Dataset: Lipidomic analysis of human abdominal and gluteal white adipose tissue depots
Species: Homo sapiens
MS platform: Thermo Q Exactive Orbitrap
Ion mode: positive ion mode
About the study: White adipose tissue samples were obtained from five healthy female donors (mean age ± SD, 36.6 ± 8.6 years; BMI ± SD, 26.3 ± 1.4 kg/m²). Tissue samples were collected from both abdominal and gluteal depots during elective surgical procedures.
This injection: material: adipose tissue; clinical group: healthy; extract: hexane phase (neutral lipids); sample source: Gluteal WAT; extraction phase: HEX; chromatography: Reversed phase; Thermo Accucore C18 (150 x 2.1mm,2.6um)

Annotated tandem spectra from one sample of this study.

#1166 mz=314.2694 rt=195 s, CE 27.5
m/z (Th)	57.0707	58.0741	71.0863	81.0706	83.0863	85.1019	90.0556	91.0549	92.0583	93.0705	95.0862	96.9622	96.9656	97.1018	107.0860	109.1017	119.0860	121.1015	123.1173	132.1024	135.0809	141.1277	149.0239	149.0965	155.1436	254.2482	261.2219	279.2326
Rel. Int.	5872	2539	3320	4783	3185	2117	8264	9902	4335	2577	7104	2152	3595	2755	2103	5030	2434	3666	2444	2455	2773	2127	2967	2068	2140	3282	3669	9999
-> The ion is C18H36NO3+.

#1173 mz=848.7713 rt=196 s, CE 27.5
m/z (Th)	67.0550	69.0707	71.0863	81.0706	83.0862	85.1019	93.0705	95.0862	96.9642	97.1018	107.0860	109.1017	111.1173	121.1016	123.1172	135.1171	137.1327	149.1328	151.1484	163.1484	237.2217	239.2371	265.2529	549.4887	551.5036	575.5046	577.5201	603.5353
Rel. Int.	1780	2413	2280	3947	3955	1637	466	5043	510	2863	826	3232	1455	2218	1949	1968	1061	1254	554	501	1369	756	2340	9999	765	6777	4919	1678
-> triacylglycerol; TG 50:2; C53H98O6; [M+NH4]+.

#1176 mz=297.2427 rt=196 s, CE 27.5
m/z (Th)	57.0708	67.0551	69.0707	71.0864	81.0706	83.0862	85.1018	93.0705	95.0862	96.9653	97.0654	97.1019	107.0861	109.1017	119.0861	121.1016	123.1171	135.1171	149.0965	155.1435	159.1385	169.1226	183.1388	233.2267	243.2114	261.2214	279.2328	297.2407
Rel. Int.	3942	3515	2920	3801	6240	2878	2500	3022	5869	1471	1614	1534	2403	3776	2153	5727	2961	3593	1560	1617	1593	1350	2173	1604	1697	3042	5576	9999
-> Unassigned.

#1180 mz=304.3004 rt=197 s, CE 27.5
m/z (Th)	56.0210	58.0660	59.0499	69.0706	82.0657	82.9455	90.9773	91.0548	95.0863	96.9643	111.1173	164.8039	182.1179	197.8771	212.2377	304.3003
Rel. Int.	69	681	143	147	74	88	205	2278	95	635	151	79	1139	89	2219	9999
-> Assigned ions: 212.2377 C14H30N+, 111.1173 C8H15+, 95.0863 C7H11+, 91.0548 C7H7+, 69.0706 C5H9+, 58.0660 C3H8N+. Benzododecinium, CCCCCCCCCCCC[N+](C)(C)Cc1ccccc1 or a close isomer (C21H38N, [M]+). Likely class: Benzene and substituted derivatives.
Possible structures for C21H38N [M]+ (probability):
  Benzododecinium, CCCCCCCCCCCC[N+](C)(C)Cc1ccccc1, p=0.99
  none of these, p=0.01

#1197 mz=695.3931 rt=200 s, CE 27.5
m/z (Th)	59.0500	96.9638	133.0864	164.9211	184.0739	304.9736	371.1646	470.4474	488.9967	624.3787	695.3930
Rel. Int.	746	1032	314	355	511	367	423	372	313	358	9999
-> Unassigned.
